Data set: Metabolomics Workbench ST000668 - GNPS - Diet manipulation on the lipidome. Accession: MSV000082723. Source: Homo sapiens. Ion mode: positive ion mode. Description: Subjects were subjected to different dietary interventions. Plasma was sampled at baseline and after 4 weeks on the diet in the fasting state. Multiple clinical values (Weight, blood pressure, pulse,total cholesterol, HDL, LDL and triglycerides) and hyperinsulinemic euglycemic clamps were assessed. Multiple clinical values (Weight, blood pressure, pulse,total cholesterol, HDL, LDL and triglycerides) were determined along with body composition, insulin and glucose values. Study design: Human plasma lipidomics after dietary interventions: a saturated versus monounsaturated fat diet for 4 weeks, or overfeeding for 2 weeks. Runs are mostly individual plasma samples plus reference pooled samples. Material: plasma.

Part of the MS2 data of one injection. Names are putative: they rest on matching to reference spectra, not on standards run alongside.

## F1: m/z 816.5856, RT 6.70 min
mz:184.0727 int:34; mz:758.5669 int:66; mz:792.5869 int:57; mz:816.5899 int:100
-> ether phosphatidylcholine; PC O-40:8; C48H82NO7P; [M+H]+.
Annotated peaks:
184.0727 C5H15NO4P+
816.5899 C48H83NO7P+ precursor

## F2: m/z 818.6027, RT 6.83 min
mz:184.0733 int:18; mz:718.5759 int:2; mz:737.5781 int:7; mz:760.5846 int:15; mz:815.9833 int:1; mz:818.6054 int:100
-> ether phosphatidylcholine; PC O-40:7; C48H84NO7P; [M+H]+.
Annotated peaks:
184.0733 C5H15NO4P+
737.5781 C44H82O6P+ loss of C4H3NO
818.6054 C48H85NO7P+ precursor

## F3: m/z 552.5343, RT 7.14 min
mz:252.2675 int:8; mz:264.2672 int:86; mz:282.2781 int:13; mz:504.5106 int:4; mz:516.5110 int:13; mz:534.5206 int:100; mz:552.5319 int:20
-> [M+H]+ of Cer 18:1;O2/17:0, C35H69NO3 (rule-based lipid annotation).
Annotated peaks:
252.2675 C17H34N+
264.2672 C18H34N+
282.2781 C18H36NO+
516.5110 C35H66NO+ loss of 2 H2O
534.5206 C35H68NO2+ loss of H2O
552.5319 C35H70NO3+ precursor

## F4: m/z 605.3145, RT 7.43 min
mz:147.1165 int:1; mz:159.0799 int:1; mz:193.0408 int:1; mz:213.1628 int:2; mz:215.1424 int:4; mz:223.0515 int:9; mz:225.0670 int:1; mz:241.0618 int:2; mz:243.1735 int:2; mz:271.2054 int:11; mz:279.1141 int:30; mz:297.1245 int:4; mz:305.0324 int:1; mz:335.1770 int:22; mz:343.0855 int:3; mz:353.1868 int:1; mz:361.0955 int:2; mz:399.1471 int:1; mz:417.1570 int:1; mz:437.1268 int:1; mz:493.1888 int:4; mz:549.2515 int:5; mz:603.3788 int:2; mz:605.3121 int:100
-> C33H50O6P2, [M+H]+: Bis (2,4-di-tert-butylphenyl) pentaerythritol diphosphite or an isomer (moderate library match). CC(C)(C)c1ccc(OP2OCC3(CO2)COP(Oc2ccc(C(C)(C)C)cc2C(C)(C)C)OC3)c(C(C)(C)C)c1.
Annotated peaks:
159.0799 C11H11O+
213.1628 C16H21+
215.1424 C15H19O+
223.0515 C11H12O3P+
243.1735 C17H23O+
271.2054 C19H27O+
605.3121 C33H51O6P2+ precursor

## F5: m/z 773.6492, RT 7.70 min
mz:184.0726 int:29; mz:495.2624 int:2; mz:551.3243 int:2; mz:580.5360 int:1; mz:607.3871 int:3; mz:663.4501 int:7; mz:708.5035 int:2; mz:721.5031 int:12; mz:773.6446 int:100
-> Level 3: SM 39:1;O2 | C44H89N2O6P | [M+H]+. Sum composition; the individual chains are not resolved.
Annotated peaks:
184.0726 C5H15NO4P+
773.6446 C44H90N2O6P+ precursor

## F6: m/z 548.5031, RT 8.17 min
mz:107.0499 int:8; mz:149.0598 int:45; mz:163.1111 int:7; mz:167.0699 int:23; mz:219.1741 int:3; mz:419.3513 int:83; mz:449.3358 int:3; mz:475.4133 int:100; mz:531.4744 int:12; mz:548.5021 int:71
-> The ion is C35H66NO3+. Class: Fatty Acyls.
Annotated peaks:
107.0499 C7H7O+
149.0598 C9H9O2+
163.1111 C11H15O+
167.0699 C9H11O3+
419.3513 C27H47O3+
475.4133 C31H55O3+ loss of C4H11N
531.4744 C35H63O3+ loss of NH3
548.5021 C35H66NO3+ precursor

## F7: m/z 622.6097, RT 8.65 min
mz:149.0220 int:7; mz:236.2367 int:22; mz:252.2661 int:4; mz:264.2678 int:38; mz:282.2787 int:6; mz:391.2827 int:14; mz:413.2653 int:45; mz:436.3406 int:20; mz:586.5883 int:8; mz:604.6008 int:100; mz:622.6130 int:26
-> Lipid: Cer 40:1;O2 (C40H79NO3, [M+H]+).
Annotated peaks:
236.2367 C16H30N+
264.2678 C18H34N+
282.2787 C18H36NO+
586.5883 C40H76NO+ loss of 2 H2O
604.6008 C40H78NO2+ loss of H2O
622.6130 C40H80NO3+ precursor

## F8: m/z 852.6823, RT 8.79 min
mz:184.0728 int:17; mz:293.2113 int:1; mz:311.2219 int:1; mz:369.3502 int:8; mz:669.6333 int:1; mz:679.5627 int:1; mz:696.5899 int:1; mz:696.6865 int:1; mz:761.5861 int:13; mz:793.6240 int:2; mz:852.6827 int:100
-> Level 3: PC O-42:4 | C50H94NO7P | [M+H]+.
Annotated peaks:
184.0728 C5H15NO4P+
293.2113 C18H29O3+
311.2219 C18H31O4+
369.3502 C27H45+
679.5627 C38H80O7P+
696.5899 C38H83NO7P+
696.6865 C44H90NO4+
852.6827 C50H95NO7P+ precursor

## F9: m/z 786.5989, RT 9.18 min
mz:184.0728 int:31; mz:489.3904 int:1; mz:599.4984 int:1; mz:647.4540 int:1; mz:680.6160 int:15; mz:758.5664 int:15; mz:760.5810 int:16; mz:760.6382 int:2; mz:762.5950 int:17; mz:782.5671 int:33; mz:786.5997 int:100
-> PC 36:2, C44H84NO8P, [M+H]+; phosphatidylcholine by its class-specific fragments.
Annotated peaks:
184.0728 C5H15NO4P+
758.5664 C42H81NO8P+ loss of C2H4
760.5810 C42H83NO8P+ loss of C2H2
786.5997 C44H85NO8P+ precursor

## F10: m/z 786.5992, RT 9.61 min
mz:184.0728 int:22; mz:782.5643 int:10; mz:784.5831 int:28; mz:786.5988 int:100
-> Fragments are those of a phosphatidylcholine. Mass fits PC 36:2, C44H84NO8P, as [M+H]+.
Annotated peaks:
184.0728 C5H15NO4P+
786.5988 C44H85NO8P+ precursor

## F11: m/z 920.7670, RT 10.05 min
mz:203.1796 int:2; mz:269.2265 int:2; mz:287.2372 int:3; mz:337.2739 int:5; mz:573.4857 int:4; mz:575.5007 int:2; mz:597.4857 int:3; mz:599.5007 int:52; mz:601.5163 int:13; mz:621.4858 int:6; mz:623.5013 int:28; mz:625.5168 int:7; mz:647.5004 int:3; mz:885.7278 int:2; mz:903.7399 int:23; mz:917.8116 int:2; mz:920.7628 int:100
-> [M+NH4]+ of TG 56:8, C59H98O6 (rule-based lipid annotation).
Annotated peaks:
287.2372 C20H31O+
337.2739 C21H37O3+
573.4857 C37H65O4+
597.4857 C39H65O4+
599.5007 C39H67O4+
601.5163 C39H69O4+
621.4858 C41H65O4+
623.5013 C41H67O4+
625.5168 C41H69O4+
647.5004 C43H67O4+
903.7399 C59H99O6+ loss of NH3
920.7628 C59H102NO6+ precursor

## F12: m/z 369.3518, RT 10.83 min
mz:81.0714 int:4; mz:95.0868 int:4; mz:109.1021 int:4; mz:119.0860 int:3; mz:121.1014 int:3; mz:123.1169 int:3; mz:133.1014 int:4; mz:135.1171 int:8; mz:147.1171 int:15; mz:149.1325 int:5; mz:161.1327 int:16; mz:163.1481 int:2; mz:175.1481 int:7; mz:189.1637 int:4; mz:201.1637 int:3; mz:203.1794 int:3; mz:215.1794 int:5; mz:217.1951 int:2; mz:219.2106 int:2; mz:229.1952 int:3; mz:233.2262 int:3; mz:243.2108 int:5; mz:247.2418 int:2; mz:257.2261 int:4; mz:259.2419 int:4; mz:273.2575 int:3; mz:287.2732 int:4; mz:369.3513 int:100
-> The ion is C27H45+. Class: Steroids and steroid derivatives.
Annotated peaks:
95.0868 C7H11+
109.1021 C8H13+
119.0860 C9H11+
121.1014 C9H13+
123.1169 C9H15+
133.1014 C10H13+
135.1171 C10H15+
147.1171 C11H15+
149.1325 C11H17+
161.1327 C12H17+
163.1481 C12H19+
175.1481 C13H19+
189.1637 C14H21+
201.1637 C15H21+
203.1794 C15H23+
215.1794 C16H23+
217.1951 C16H25+
219.2106 C16H27+
229.1952 C17H25+
233.2262 C17H29+
243.2108 C18H27+
247.2418 C18H31+
257.2261 C19H29+
259.2419 C19H31+
273.2575 C20H33+ loss of C7H12
287.2732 C21H35+ loss of C6H10
369.3513 C27H45+ precursor

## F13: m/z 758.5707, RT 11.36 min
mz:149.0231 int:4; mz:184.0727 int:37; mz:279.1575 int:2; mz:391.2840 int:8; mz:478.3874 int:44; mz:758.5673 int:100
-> PC 34:2, C42H80NO8P, [M+H]+; phosphatidylcholine by its class-specific fragments. Sum composition; the individual chains are not resolved.
Annotated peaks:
149.0231 C8H5O3+
184.0727 C5H15NO4P+
279.1575 C16H23O4+
391.2840 C24H39O4+
478.3874 C29H52NO4+
758.5673 C42H81NO8P+ precursor
